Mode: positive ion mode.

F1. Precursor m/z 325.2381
Tall [> 50 %]: 95.0860 [C7H11+] 111.0443 [C6H7O2+] 307.2266 [C19H31O3+ loss of H2O]. Medium [10–50 %]: 55.0550 [C4H7+] 67.0549 [C5H7+] 69.0706 [C5H9+] 81.0705 [C6H9+] 83.0861 [C6H11+] 93.0704 [C7H9+] 97.1016 [C7H13+] 107.0860 [C8H11+] 109.1016 [C8H13+] 111.1172 [C8H15+] 121.1014 [C9H13+] 123.1171 [C9H15+] 133.1012 [C10H13+ loss of C9H20O4] 135.1169 [C10H15+ loss of C9H18O4] 137.1325 [C10H17+ loss of C9H16O4] 149.1326 [C11H17+ loss of C8H16O4] 233.2264 251.2369 263.2370 279.2320 [C18H31O2+ loss of CH2O2] 289.2158 [C19H29O2+ loss of 2 H2O] 291.2322 292.2352 308.2301 325.2373 [C19H33O4+ precursor].
Annotation: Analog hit: FA 18:1;O2 | [M+H-H2O]+ | delta +27.9949 | +CO. Ion formula C19H33O4+. The link is tentative. Observed at 678 s.

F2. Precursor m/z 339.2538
Tall [> 50 %]: 95.0860 [C7H11+] 111.0444 [C6H7O2+] 307.2266 [C19H31O3+ loss of CH4O] 325.2372. Medium [10–50 %]: 55.0550 [C4H7+] 57.0706 [C4H9+] 67.0549 [C5H7+] 69.0706 [C5H9+] 71.0862 [C5H11+] 81.0705 [C6H9+] 83.0861 [C6H11+] 93.0704 [C7H9+] 97.1016 [C7H13+] 107.0859 [C8H11+] 109.1016 [C8H13+] 111.1172 [C8H15+] 121.1014 [C9H13+] 123.1171 [C9H15+] 133.1012 [C10H13+] 135.1170 [C10H15+] 147.1168 [C11H15+ loss of C9H20O4] 149.1327 [C11H17+ loss of C9H18O4] 251.2369 261.2212 279.2321 289.2160 [C19H29O2+ loss of CH6O2] 308.2300 321.2419.
Annotation: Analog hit: FA 18:1;O methyl ester | [M+H-H2O]+ | delta +43.9898 | +CO2. That gives C20H35O4+. Treat the relationship as a lead only. Observed at 678 s.

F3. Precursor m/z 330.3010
Tall [> 50 %]: 69.0706 [C5H9+] 83.0861 [C6H11+] 95.0861 [C7H11+] 109.1016 [C8H13+] 111.1172 [C8H15+] 123.1170 [C9H15+]. Medium [10–50 %]: 57.0706 [C4H9+] 67.0550 [C5H7+] 71.0863 [C5H11+] 81.0705 [C6H9+] 97.1016 [C7H13+] 107.0860 [C8H11+] 119.0858 [C9H11+] 121.1014 [C9H13+] 125.1328 [C9H17+] 133.1012 [C10H13+ loss of C9H27NO3] 135.1169 [C10H15+ loss of C9H25NO3] 137.1327 [C10H17+ loss of C9H23NO3] 145.1014 [C11H13+ loss of C8H27NO3] 149.1326 [C11H17+ loss of C8H23NO3] 151.1483 [C11H19+ loss of C8H21NO3] 155.1066 [C9H15O2+ loss of C10H25NO] 159.1170 [C12H15+ loss of C7H25NO3] 161.1324 [C12H17+ loss of C7H23NO3] 245.2265 [C18H29+ loss of CH11NO3] 263.2372 [C18H31O+ loss of CH9NO2] 271.2056 281.2476 [C18H33O2+ loss of CH7NO].
Annotation: C19H40NO3+; most likely C19H36O3 as [M+NH4]+. No structure assigned. Observed at 678 s.

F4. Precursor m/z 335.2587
Tall [> 50 %]: 81.0705 [C6H9+] 95.0860 [C7H11+] 109.1016 [C8H13+] 303.2318 [C20H31O2+ loss of CH4O]. Medium [10–50 %]: 57.0706 [C4H9+] 67.0549 [C5H7+] 69.0706 [C5H9+] 83.0861 [C6H11+] 93.0704 [C7H9+] 97.1017 [C7H13+] 107.0859 [C8H11+] 121.1015 [C9H13+] 123.1171 [C9H15+] 133.1013 [C10H13+] 135.1169 [C10H15+] 137.1326 [C10H17+ loss of C11H18O3] 149.1327 [C11H17+ loss of C10H18O3] 161.1325 [C12H17+ loss of C9H18O3] 275.2371 [C19H31O+ loss of C2H4O2] 304.2354 317.2840 335.2586 [C21H35O3+ precursor]. Short [≤ 10 %]: 71.0862 [C5H11+] 79.0549 [C6H7+] 119.0858 [C9H11+] 147.1169 [C11H15+ loss of C10H20O3] 163.1119 [C11H15O+ loss of C10H20O2] 173.1327 [C13H17+ loss of C8H18O3].
Annotation: Ion formula C21H35O3+; adduct and structure open. Observed at 679 s.

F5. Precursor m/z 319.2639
Tall [> 50 %]: 319.2631 [C21H35O2+ precursor]. Medium [10–50 %]: 67.0549 [C5H7+] 69.0706 [C5H9+] 81.0705 [C6H9+] 83.0862 [C6H11+] 93.0704 [C7H9+] 95.0860 [C7H11+] 107.0860 [C8H11+] 109.1016 [C8H13+] 119.0858 [C9H11+] 121.1014 [C9H13+ loss of C12H22O2] 123.1171 [C9H15+ loss of C12H20O2] 133.1013 [C10H13+ loss of C11H22O2] 135.1169 [C10H15+ loss of C11H20O2] 149.1326 [C11H17+ loss of C10H18O2] 185.1538 [C11H21O2+ loss of C10H14] 287.2217 301.2527 [C21H33O+ loss of H2O]. Short [≤ 10 %]: 57.0706 [C4H9+] 79.0548 [C6H7+] 97.0653 [C6H9O+] 97.1017 [C7H13+] 123.0806 [C8H11O+ loss of C13H24O] 147.1169 [C11H15+ loss of C10H20O2] 161.1326 [C12H17+ loss of C9H18O2] 163.1484 [C12H19+ loss of C9H16O2] 175.1482 [C13H19+ loss of C8H16O2] 303.2320 [C20H31O2+ loss of CH4].
Annotation: Ion formula C21H35O2+; adduct and structure open. Observed at 679 s.

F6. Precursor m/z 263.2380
Tall [> 50 %]: 263.2369 [C18H31O+ precursor]. Medium [10–50 %]: 67.0549 [C5H7+ loss of C13H24O] 69.0706 [C5H9+ loss of C13H22O] 81.0705 [C6H9+ loss of C12H22O] 93.0704 [C7H9+ loss of C11H22O] 95.0860 [C7H11+ loss of C11H20O] 107.0859 [C8H11+ loss of C10H20O] 109.1016 [C8H13+ loss of C10H18O] 121.1015 [C9H13+ loss of C9H18O] 123.1171 [C9H15+ loss of C9H16O] 133.1013 [C10H13+ loss of C8H18O] 135.1169 [C10H15+ loss of C8H16O] 147.1169 [C11H15+ loss of C7H16O] 149.1326 [C11H17+ loss of C7H14O] 245.2265 [C18H29+ loss of H2O]. Short [≤ 10 %]: 57.0706 [C4H9+] 79.0549 [C6H7+ loss of C12H24O] 83.0861 [C6H11+ loss of C12H20O] 105.0703 [C8H9+ loss of C10H22O] 119.0858 [C9H11+ loss of C9H20O] 123.0807 [C8H11O+ loss of C10H20] 137.0963 [C9H13O+ loss of C9H18] 137.1326 [C10H17+ loss of C8H14O] 161.1325 [C12H17+ loss of C6H14O] 163.1482 [C12H19+ loss of C6H12O] 175.1483 [C13H19+ loss of C5H12O] 189.1640 [C14H21+ loss of C4H10O] 261.2215.
Annotation: Ion formula C18H31O+; adduct and structure open. Class: Fatty Acyls. Observed at 680 s.

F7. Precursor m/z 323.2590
Tall [> 50 %]: 95.0861 [C7H11+] 109.1016 [C8H13+] 291.2319 [C19H31O2+ loss of CH4O] 305.2476. Medium [10–50 %]: 55.0550 [C4H7+] 57.0706 [C4H9+] 67.0550 [C5H7+] 69.0706 [C5H9+] 81.0705 [C6H9+] 83.0861 [C6H11+] 93.0704 [C7H9+] 97.0653 [C6H9O+] 97.1017 [C7H13+] 107.0859 [C8H11+] 119.0858 [C9H11+] 121.1015 [C9H13+] 123.1171 [C9H15+] 133.1013 [C10H13+ loss of C10H22O3] 135.1170 [C10H15+ loss of C10H20O3] 149.1328 [C11H17+ loss of C9H18O3] 263.2372 [C18H31O+ loss of C2H4O2] 277.2524 292.2355 299.0617 306.2512 321.2414 321.2787 323.2579 [C20H35O3+ precursor].
Annotation: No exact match. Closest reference: FA 18:1;O methyl ester ([M+H-H2O]+ 295.2632), shifted by +27.9949 (+CO). Ion formula C20H35O3+. The scaffold is a hypothesis. Observed at 681 s.

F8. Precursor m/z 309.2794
Tall [> 50 %]: 57.0706 [C4H9+] 69.0706 [C5H9+] 81.0705 [C6H9+] 83.0861 [C6H11+] 95.0860 [C7H11+] 97.1017 [C7H13+] 109.1016 [C8H13+] 111.1172 [C8H15+ loss of C12H22O2] 123.1171 [C9H15+ loss of C11H22O2]. Medium [10–50 %]: 55.0550 [C4H7+] 67.0549 [C5H7+] 71.0862 [C5H11+] 85.1018 [C6H13+] 93.0704 [C7H9+] 107.0859 [C8H11+] 121.1015 [C9H13+ loss of C11H24O2] 133.1012 [C10H13+ loss of C10H24O2] 135.1169 [C10H15+ loss of C10H22O2] 137.1326 [C10H17+ loss of C10H20O2] 147.1169 [C11H15+ loss of C9H22O2] 149.1326 [C11H17+ loss of C9H20O2] 161.1324 [C12H17+ loss of C8H20O2] 175.1483 249.2579 [C18H33+ loss of C2H4O2] 273.2579 [C20H33+ loss of 2 H2O] 277.2159 285.0099 291.2684 [C20H35O+ loss of H2O].
Annotation: Ion formula C20H37O2+; adduct and structure open. Class: Fatty Acyls. Observed at 682 s.

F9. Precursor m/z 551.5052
Tall [> 50 %]: 57.0706 [C4H9+] 551.5040 [C35H67O4+ precursor]. Medium [10–50 %]: 67.0550 [C5H7+] 69.0706 [C5H9+] 71.0862 [C5H11+] 81.0705 [C6H9+] 83.0862 [C6H11+] 85.1018 [C6H13+] 95.0860 [C7H11+] 97.1017 [C7H13+] 109.1016 [C8H13+] 123.1171 [C9H15+] 239.2370 [C16H31O+]. Short [≤ 10 %]: 55.0550 [C4H7+] 93.0704 [C7H9+] 96.0895 107.0860 [C8H11+] 110.1050 111.1172 [C8H15+] 121.1014 [C9H13+] 123.0807 [C8H11O+] 125.1330 [C9H17+] 133.1013 [C10H13+] 135.1167 [C10H15+] 137.1326 [C10H17+] 151.1484 [C11H19+] 240.2400 298.3465.
Annotation: Ion formula C35H67O4+; adduct and structure open. Class: Glycerolipids. Observed at 683 s.

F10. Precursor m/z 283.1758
Tall [> 50 %]: 89.0603 [C4H9O2+ loss of C8H18O5] 133.0860 [C6H13O3+ loss of C6H14O4]. Medium [10–50 %]: 95.0860 [C7H11+ loss of C5H16O7] 99.0809 [C6H11O+ loss of C6H16O6] 109.1016 [C8H13+ loss of C4H14O7] 177.1122 [C8H17O4+ loss of C4H10O3] 186.2218. Short [≤ 10 %]: 57.0706 [C4H9+] 67.0549 [C5H7+] 69.0706 [C5H9+] 71.0862 [C5H11+] 81.0705 [C6H9+] 83.0861 [C6H11+] 93.0704 [C7H9+ loss of C5H18O7] 97.1017 [C7H13+ loss of C5H14O7] 107.0860 [C8H11+ loss of C4H16O7] 116.1436 121.1014 [C9H13+ loss of C3H14O7] 123.1171 [C9H15+ loss of C3H12O7] 135.1169 [C10H15+ loss of C2H12O7] 145.1012 [C11H13+ loss of CH14O7] 149.1328 [C11H17+ loss of CH10O7] 281.1900.
Annotation: Ion formula C12H27O7+; adduct and structure open. Possibly formed in the source. Observed at 683 s.

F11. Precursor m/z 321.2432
Tall [> 50 %]: 321.2422 [C20H33O3+ precursor]. Medium [10–50 %]: 67.0549 [C5H7+] 81.0705 [C6H9+] 83.0861 [C6H11+] 95.0860 [C7H11+] 109.1016 [C8H13+] 121.1014 [C9H13+] 125.0599 [C7H9O2+ loss of C13H24O] 135.1169 [C10H15+ loss of C10H18O3] 293.2474 303.2317 [C20H31O2+ loss of H2O]. Short [≤ 10 %]: 57.0706 [C4H9+] 69.0706 [C5H9+] 93.0704 [C7H9+] 97.0653 [C6H9O+] 97.1017 [C7H13+] 107.0859 [C8H11+] 113.0600 [C6H9O2+] 119.0858 [C9H11+] 123.1171 [C9H15+ loss of C11H18O3] 133.1012 [C10H13+ loss of C10H20O3] 137.1325 [C10H17+ loss of C10H16O3] 147.1169 [C11H15+ loss of C9H18O3] 149.1327 [C11H17+ loss of C9H16O3] 161.1326 251.2370 299.0616 319.2635.
Annotation: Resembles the [M+H-H2O]+ spectrum of FA 18:2;O (m/z 279.2319); the precursor differs by +C2H2O. That gives C20H33O3+. The link is tentative. Observed at 684 s.

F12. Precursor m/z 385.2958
Tall [> 50 %]: 321.2423 [C20H33O3+ loss of C2H8O2]. Medium [10–50 %]: 57.0706 [C4H9+] 67.0549 [C5H7+] 69.0706 [C5H9+] 81.0705 [C6H9+] 83.0861 [C6H11+] 93.0705 [C7H9+] 95.0860 [C7H11+] 97.0653 [C6H9O+] 97.1017 [C7H13+] 107.0859 [C8H11+] 109.1016 [C8H13+] 121.1015 [C9H13+] 123.1171 [C9H15+] 125.0599 [C7H9O2+] 133.1013 [C10H13+] 135.1169 [C10H15+] 147.1169 [C11H15+] 149.1326 [C11H17+] 251.2368 [C17H31O+ loss of C5H10O4] 293.2474 [C19H33O2+ loss of C3H8O3] 303.2317 [C20H31O2+ loss of C2H10O3] 317.2473 [C21H33O2+ loss of CH8O3] 319.2632 [C21H35O2+ loss of CH6O3] 322.2458 335.2583 [C21H35O3+ loss of CH6O2] 339.2527 [C20H35O4+ loss of C2H6O]. Short [≤ 10 %]: 119.0858 [C9H11+].
Annotation: Ion formula C22H41O5+; adduct and structure open. Observed at 684 s.

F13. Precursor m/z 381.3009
Tall [> 50 %]: 69.0706 [C5H9+] 83.0862 [C6H11+] 95.0860 [C7H11+] 109.1016 [C8H13+] 123.1171 [C9H15+] 321.2789 [C21H37O2+ loss of C2H4O2] 349.2738 [C22H37O3+ loss of CH4O]. Medium [10–50 %]: 57.0706 [C4H9+] 81.0705 [C6H9+] 89.0603 93.0705 [C7H9+] 97.1017 [C7H13+] 107.0860 [C8H11+] 109.0652 [C7H9O+] 111.1172 [C8H15+] 121.1014 [C9H13+] 133.1014 [C10H13+] 135.1170 [C10H15+] 137.0962 [C9H13O+] 147.1170 [C11H15+] 149.1326 [C11H17+] 151.1118 [C10H15O+] 163.1483 [C12H19+] 195.1233 319.2632 [C21H35O2+ loss of C2H6O2] 331.2634 [C22H35O2+ loss of CH6O2] 359.0288 379.3216.
Annotation: Ion formula C23H41O4+; adduct and structure open. Observed at 686 s.

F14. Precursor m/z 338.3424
Tall [> 50 %]: 69.0706 [C5H9+] 81.0705 [C6H9+] 83.0861 [C6H11+] 95.0860 [C7H11+] 109.1015 [C8H13+] 338.3416 [C22H44NO+ precursor]. Medium [10–50 %]: 55.0550 [C4H7+] 57.0706 [C4H9+] 67.0549 [C5H7+] 71.0862 [C5H11+] 89.0425 93.0704 [C7H9+] 97.1016 [C7H13+] 107.0859 [C8H11+] 111.0808 [C7H11O+] 111.1171 [C8H15+] 119.0857 [C9H11+] 121.1014 [C9H13+] 123.1170 [C9H15+] 133.1013 [C10H13+] 135.1169 [C10H15+] 149.1325 [C11H17+ loss of C11H27NO] 163.1482 [C12H19+ loss of C10H25NO] 303.3047 [C22H39+ loss of H2O + NH3] 305.2476 319.2632 321.2421 321.3153 [C22H41O+ loss of NH3].
Annotation: C22H44NO+; most likely C22H40O as [M+NH4]+. No structure assigned. Observed at 687 s.

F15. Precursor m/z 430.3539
Tall [> 50 %]: 69.0706 [C5H9+] 81.0705 [C6H9+] 83.0861 [C6H11+] 95.0860 [C7H11+] 109.1016 [C8H13+] 121.1013 [C9H13+] 123.1171 [C9H15+] 135.1169 [C10H15+] 335.2940 [C22H39O2+ loss of C2H9NO3] 359.0288. Medium [10–50 %]: 73.0475 93.0705 [C7H9+] 97.1016 [C7H13+] 107.0859 [C8H11+] 119.0858 [C9H11+] 133.1014 [C10H13+] 137.1326 [C10H17+] 147.1169 [C11H15+] 149.1326 [C11H17+] 151.1482 [C11H19+] 159.1166 [C12H15+] 161.1326 [C12H17+] 291.2320 331.2630 [C22H35O2+ loss of C2H13NO3] 345.2784 [C23H37O2+ loss of CH11NO3] 349.2737 [C22H37O3+ loss of C2H11NO2] 363.2886 [C23H39O3+ loss of CH9NO2] 381.3001 [C23H41O4+ loss of CH7NO].
Annotation: C24H48NO5+; most likely C24H44O5 as [M+NH4]+. No structure assigned. Observed at 687 s.

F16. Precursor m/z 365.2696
Tall [> 50 %]: 277.2163 [C18H29O2+ loss of C4H8O2] 333.2425 [C21H33O3+ loss of CH4O]. Medium [10–50 %]: 57.0706 [C4H9+] 67.0549 [C5H7+] 69.0706 [C5H9+] 81.0705 [C6H9+] 83.0862 [C6H11+] 93.0704 [C7H9+] 95.0860 [C7H11+] 97.1017 [C7H13+] 107.0860 [C8H11+] 109.1016 [C8H13+] 119.0858 [C9H11+] 121.1014 [C9H13+] 123.1171 [C9H15+] 133.1013 [C10H13+] 135.1170 [C10H15+] 137.1326 [C10H17+] 147.1168 [C11H15+] 149.1327 [C11H17+] 161.1325 [C12H17+] 163.1481 [C12H19+] 305.2473 [C20H33O2+ loss of C2H4O2] 333.2775 334.2459 347.2947 363.2893 365.2671 [C22H37O4+ precursor].
Annotation: Ion formula C22H37O4+; adduct and structure open. Observed at 687 s.

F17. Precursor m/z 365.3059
Tall [> 50 %]: 81.0705 [C6H9+] 95.0860 [C7H11+] 109.1016 [C8H13+] 121.1015 [C9H13+] 333.2430 333.2785 [C22H37O2+ loss of CH4O] 365.3051 [C23H41O3+ precursor]. Medium [10–50 %]: 57.0706 [C4H9+] 67.0549 [C5H7+] 69.0706 [C5H9+] 83.0861 [C6H11+] 93.0704 [C7H9+] 97.1017 [C7H13+] 107.0859 [C8H11+] 119.0858 [C9H11+] 123.0807 123.1171 [C9H15+] 133.1014 [C10H13+] 135.1170 [C10H15+] 137.0963 [C9H13O+] 137.1326 [C10H17+] 147.1169 [C11H15+] 149.1326 [C11H17+] 163.1481 [C12H19+] 277.2162 305.2471 334.2818 347.2950.
Annotation: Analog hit: FA 18:1;O methyl ester | [M+H-H2O]+ | delta +70.0419 | +C4H6O. That gives C23H41O3+. The formula is firmer than the structure. Observed at 689 s.

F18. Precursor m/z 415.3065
Tall [> 50 %]: 81.0705 [C6H9+] 95.0861 [C7H11+] 109.1016 [C8H13+] 119.0858 [C9H11+]. Medium [10–50 %]: 57.0707 [C4H9+] 67.0549 [C5H7+] 69.0706 [C5H9+] 83.0862 [C6H11+] 93.0704 [C7H9+] 97.1017 [C7H13+] 107.0860 [C8H11+] 121.1015 [C9H13+] 123.1171 [C9H15+] 125.0964 [C8H13O+] 135.1170 [C10H15+] 139.1118 [C9H15O+] 149.1327 [C11H17+] 163.1482 [C12H19+] 167.1432 [C11H19O+] 203.1281 [C10H19O4+] 217.1437 [C11H21O4+ loss of C12H22O2] 231.1592 [C12H23O4+ loss of C11H20O2] 245.1749 [C13H25O4+ loss of C10H18O2] 259.1906 [C14H27O4+ loss of C9H16O2] 317.2477 [C21H33O2+ loss of C2H10O4] 321.2789 [C21H37O2+ loss of C2H6O4] 335.2578 [C21H35O3+ loss of C2H8O3] 367.2843 [C22H39O4+ loss of CH4O2].
Annotation: Ion formula probably C23H43O6+. Another ion of the same compound would help confirm this. Observed at 689 s.

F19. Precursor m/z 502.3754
Tall [> 50 %]: 69.0706 [C5H9+] 81.0705 [C6H9+] 83.0862 [C6H11+] 95.0861 [C7H11+] 107.0860 [C8H11+] 109.1016 [C8H13+] 121.1015 [C9H13+] 123.1171 [C9H15+] 133.1013 [C10H13+] 421.2953 [C25H41O5+ loss of C2H11NO2]. Medium [10–50 %]: 57.0706 [C4H9+] 67.0550 [C5H7+] 93.0704 [C7H9+] 97.0653 [C6H9O+] 97.1017 [C7H13+] 109.0651 [C7H9O+] 111.0444 [C6H7O2+] 119.0857 [C9H11+] 123.0807 [C8H11O+] 125.0964 [C8H13O+] 135.1170 [C10H15+] 147.1168 [C11H15+] 149.1325 [C11H17+] 159.1170 [C12H15+] 167.1067 [C10H15O2+] 175.1485 [C13H19+] 241.1435 [C13H21O4+] 403.3198 [C26H43O3+ loss of CH9NO4].
Annotation: Ion formula probably C27H52NO7+. Observed at 689 s.

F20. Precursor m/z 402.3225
Tall [> 50 %]: 69.0706 [C5H9+] 81.0705 [C6H9+] 83.0861 [C6H11+] 95.0861 [C7H11+] 97.1016 [C7H13+] 107.0860 [C8H11+] 109.1015 [C8H13+] 121.1015 [C9H13+] 135.1169 [C10H15+] 149.1326 [C11H17+] 171.1380 [C10H19O2+] 321.2423 [C20H33O3+ loss of C2H11NO2] 339.2530 [C20H35O4+ loss of C2H9NO] 353.2679. Medium [10–50 %]: 57.0706 [C4H9+] 93.0704 [C7H9+] 111.0445 [C6H7O2+] 111.0808 [C7H11O+] 119.0859 [C9H11+] 123.0808 [C8H11O+] 123.1170 [C9H15+] 125.0963 [C8H13O+] 133.1011 [C10H13+] 163.1483 [C12H19+] 203.1276 [C10H19O4+ loss of C12H25NO] 245.1756 [C13H25O4+ loss of C9H19NO] 293.2477 [C19H33O2+ loss of C3H11NO3] 303.2318 [C20H31O2+ loss of C2H13NO3].
Annotation: C22H44NO5+; most likely C22H40O5 as [M+NH4]+. No structure assigned. Observed at 689 s.

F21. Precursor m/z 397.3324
Tall [> 50 %]: 81.0705 [C6H9+] 95.0861 [C7H11+] 109.1016 [C8H13+] 121.1015 [C9H13+] 135.1169 [C10H15+] 333.2791. Medium [10–50 %]: 55.0550 [C4H7+] 57.0707 [C4H9+] 67.0550 [C5H7+] 69.0706 [C5H9+] 71.0863 [C5H11+] 83.0862 [C6H11+] 89.0603 93.0704 [C7H9+] 97.1017 [C7H13+] 107.0859 [C8H11+] 119.0859 [C9H11+] 123.0807 123.1171 [C9H15+] 133.1014 [C10H13+] 147.1169 [C11H15+] 149.1326 [C11H17+] 163.1481 [C12H19+] 195.1234 315.2680 334.2823 365.3051 395.2978.
Annotation: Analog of MG 16:1; mass difference +68.0626, +C5H8. Formula C24H44O4, [M+H]+. The link is tentative. Observed at 690 s.

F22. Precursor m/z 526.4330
Tall [> 50 %]: 89.0603 133.0860 327.2013 [C14H31O8+ loss of C13H29N]. Medium [10–50 %]: 81.0705 [C6H9+] 95.0860 [C7H11+] 109.1016 [C8H13+] 177.1123. Short [≤ 10 %]: 57.0706 [C4H9+] 69.0706 [C5H9+] 71.0862 [C5H11+] 83.0861 [C6H11+] 93.0704 [C7H9+] 97.0653 [C6H9O+] 97.1017 [C7H13+] 107.0860 [C8H11+] 109.0652 [C7H9O+] 111.0808 [C7H11O+] 119.0859 [C9H11+] 121.1014 [C9H13+] 123.0807 [C8H11O+] 123.1171 [C9H15+] 135.1170 [C10H15+] 145.1012 [C11H13+] 147.1170 [C11H15+] 159.1170 [C12H15+] 215.1280 [C11H19O4+] 283.1757 [C12H27O7+] 328.2045.
Annotation: C27H60NO8+; most likely C27H56O8 as [M+NH4]+. No structure assigned. Class: Organooxygen compounds. Observed at 691 s.
Possible structures for C27H56O8 [M+NH4]+ (probability): 19% CCCCCCCCCCCCCOCCOCCOCCOCCOCCOCCOCCO; 10% CCCCCCCCCCCC(C)OCCOCCOCCOCCOCCOCCOCCO (in silico); 71% none of these

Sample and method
Listed for the study as a whole: Synechococcus, environmental samples
Acquired on: Q Exactive HF-X
Preparation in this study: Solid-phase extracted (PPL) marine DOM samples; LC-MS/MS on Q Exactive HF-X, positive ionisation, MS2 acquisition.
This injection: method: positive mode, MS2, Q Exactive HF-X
Study: DOM Interlab-LCMS 2021 - lab 18
